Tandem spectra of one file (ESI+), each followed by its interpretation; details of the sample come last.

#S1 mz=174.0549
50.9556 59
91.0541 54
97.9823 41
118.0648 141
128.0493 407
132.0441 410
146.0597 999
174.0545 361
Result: The ion is C10H8NO2+. Likely class: Indoles and derivatives. Confidence 1.00. RT 43 s.
Ranked candidates for C10H9NO3 [M+H-H2O]+: (2-oxo-2,3-dihydro-1H-indol-3-yl)acetic acid, O=C(O)CC1C(O)=Nc2ccccc21 (30%); other (70%)
Assigned peaks: 91.0541 = C7H7+ loss of C3HNO2; 118.0648 = C8H8N+ loss of C2O2; 128.0493 = C9H6N+ loss of CH2O2; 132.0441 = C8H6NO+ loss of C2H2O; 146.0597 = C9H8NO+ loss of CO; 174.0545 = C10H8NO2+ precursor

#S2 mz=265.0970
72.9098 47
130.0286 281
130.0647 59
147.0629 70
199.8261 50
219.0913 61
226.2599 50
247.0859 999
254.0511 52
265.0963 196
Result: Ion C16H13N2O2+, likely [M+H]+ of C16H12N2O2; structure open. Confidence 0.96. RT 43 s.
Ranked candidates for C16H12N2O2 [M+H]+: Perlolyrine, OCc1ccc(-c2nccc3c2[nH]c2ccccc23)o1 (38%); other (62%)
Assigned peaks: 130.0647 = C9H8N+ loss of C7H5NO2; 219.0913 = C15H11N2+ loss of CH2O2; 247.0859 = C16H11N2O+ loss of H2O; 265.0963 = C16H13N2O2+ precursor

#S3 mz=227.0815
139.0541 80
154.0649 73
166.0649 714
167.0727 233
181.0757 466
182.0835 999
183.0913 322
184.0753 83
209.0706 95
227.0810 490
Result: Ion C13H11N2O2+, likely [M+H]+ of C13H10N2O2; structure open. Likely class: Indoles and derivatives. Confidence 0.98. RT 50 s.
Ranked candidates for C13H10N2O2 [M+H]+: 3,6-dihydroazepino[4,5-b]indole-9-carboxylic acid, O=C(O)c1ccc2[nH]c3c(c2c1)C=CNC=C3 (14%); Nc1ccc2[nH]c3ccc(C(=O)O)cc3c2c1 (in silico) (7%); 7-amino-9H-carbazole-2-carboxylic acid, Nc1ccc2c(c1)[nH]c1cc(C(=O)O)ccc12 (6%); 1-amino-9H-carbazole-3-carboxylic acid, Nc1cc(C(=O)O)cc2c1[nH]c1ccccc12 (5%); other (68%)
Assigned peaks: 139.0541 = C11H7+ loss of C2H4N2O2; 154.0649 = C11H8N+ loss of C2H3NO2; 166.0649 = C12H8N+ loss of CH3NO2; 167.0727 = C12H9N+•; 181.0757 = C12H9N2+ loss of CH2O2; 182.0835 = C12H10N2+•; 183.0913 = C12H11N2+ loss of CO2; 184.0753 = C12H10NO+ loss of HNCO; 209.0706 = C13H9N2O+ loss of H2O; 227.0810 = C13H11N2O2+ precursor

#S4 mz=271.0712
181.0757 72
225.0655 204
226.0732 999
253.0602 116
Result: Ion C14H11N2O4+, likely [M+H]+ of C14H10N2O4; structure open. Confidence 0.96. RT 51 s.
Assigned peaks: 181.0757 = C12H9N2+ loss of C2H2O4; 225.0655 = C13H9N2O2+ loss of CH2O2; 226.0732 = C13H10N2O2+•; 253.0602 = C14H9N2O3+ loss of H2O

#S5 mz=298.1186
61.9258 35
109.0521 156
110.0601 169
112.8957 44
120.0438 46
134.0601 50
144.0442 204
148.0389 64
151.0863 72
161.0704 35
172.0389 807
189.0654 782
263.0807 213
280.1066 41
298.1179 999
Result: Ion C16H16N3O3+, likely [M+H]+ of C16H15N3O3; structure open. Likely class: Benzodiazepines. Confidence 0.97. RT 108 s.
Assigned peaks: 109.0521 = C6H7NO+•; 110.0601 = C6H8NO+ loss of C10H8N2O2; 120.0438 = C7H6NO+ loss of C9H10N2O2; 134.0601 = C8H8NO+ loss of C8H8N2O2; 144.0442 = C9H6NO+ loss of C7H10N2O2; 148.0389 = C8H6NO2+ loss of C8H10N2O; 151.0863 = C8H11N2O+ loss of C8H5NO2; 161.0704 = C9H9N2O+ loss of C7H7NO2; 172.0389 = C10H6NO2+ loss of C6H10N2O; 189.0654 = C10H9N2O2+ loss of C6H7NO; 263.0807 = C16H11N2O2+ loss of H2O + NH3; 298.1179 = C16H16N3O3+ precursor

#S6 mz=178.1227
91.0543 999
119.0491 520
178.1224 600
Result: The ion is C11H16NO+. Confidence 1.00. RT 114 s.
Assigned peaks: 91.0543 = C7H7+ loss of C4H9NO; 119.0491 = C8H7O+ loss of C3H9N; 178.1224 = C11H16NO+ precursor

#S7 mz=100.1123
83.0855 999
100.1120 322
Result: The ion is C6H14N+. Confidence 1.00. RT 125 s.
Assigned peaks: 83.0855 = C6H11+ loss of NH3; 100.1120 = C6H14N+ precursor

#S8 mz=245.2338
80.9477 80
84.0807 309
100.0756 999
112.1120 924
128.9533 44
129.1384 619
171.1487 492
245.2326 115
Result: [M+H]+, C12H28N4O, CC(=O)NCCCNCCCCNCCCN, N1-acetylspermine [level 2]. Class: Organic acids and derivatives / Carboxylic acids and derivatives. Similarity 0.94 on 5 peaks. RT 355 s.
Assigned peaks: 84.0807 = C5H10N+ loss of C7H19N3O; 100.0756 = C5H10NO+ (piece *CCCNC(C)=O); 112.1120 = C7H14N+ loss of C5H15N3O; 129.1384 = C7H17N2+ (piece *CCCCNCCCN); 171.1487 = C9H19N2O+ (piece *CCCCNCCCNC(C)=O); 245.2326 = C12H29N4O+ precursor

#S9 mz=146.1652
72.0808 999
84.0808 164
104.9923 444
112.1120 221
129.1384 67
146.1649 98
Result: Best structure, with high confidence: spermidine, NCCCCNCCCN (C7H19N3, [M+H]+). Likely class: Organonitrogen compounds. Confidence 0.94. RT 377 s.
Ranked candidates for C7H19N3 [M+H]+: spermidine, NCCCCNCCCN (94%); other (6%)
Assigned peaks: 72.0808 = C4H10N+ (piece *CCCCN); 129.1384 = C7H17N2+ loss of NH3; 146.1649 = C7H20N3+ precursor

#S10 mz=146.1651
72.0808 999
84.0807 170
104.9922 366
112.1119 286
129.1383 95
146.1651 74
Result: Best structure, with high confidence: spermidine, NCCCCNCCCN (C7H19N3, [M+H]+). Likely class: Organonitrogen compounds. Confidence 0.96. RT 398 s.
Ranked candidates for C7H19N3 [M+H]+: spermidine, NCCCCNCCCN (96%); other (4%)
Assigned peaks: 72.0808 = C4H10N+ (piece *CCCCN); 129.1383 = C7H17N2+ loss of NH3; 146.1651 = C7H20N3+ precursor

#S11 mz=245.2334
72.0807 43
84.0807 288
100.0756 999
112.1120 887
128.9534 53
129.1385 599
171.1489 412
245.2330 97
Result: C12H28N4O, seen as [M+H]+. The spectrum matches N1-acetylspermine, CC(=O)NCCCNCCCCNCCCN (MSI level 2). (Organic acids and derivatives > Carboxylic acids and derivatives). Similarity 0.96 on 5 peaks. RT 407 s.
Assigned peaks: 84.0807 = C5H10N+ loss of C7H19N3O; 100.0756 = C5H10NO+ (piece *CCCNC(C)=O); 112.1120 = C7H14N+ loss of C5H15N3O; 129.1385 = C7H17N2+ (piece *CCCCNCCCN); 171.1489 = C9H19N2O+ (piece *CCCCNCCCNC(C)=O); 245.2330 = C12H29N4O+ precursor

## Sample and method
MS platform: Thermo Fusion
Material: metabolite standards
Method: positive ion mode
Run type: standard
Title: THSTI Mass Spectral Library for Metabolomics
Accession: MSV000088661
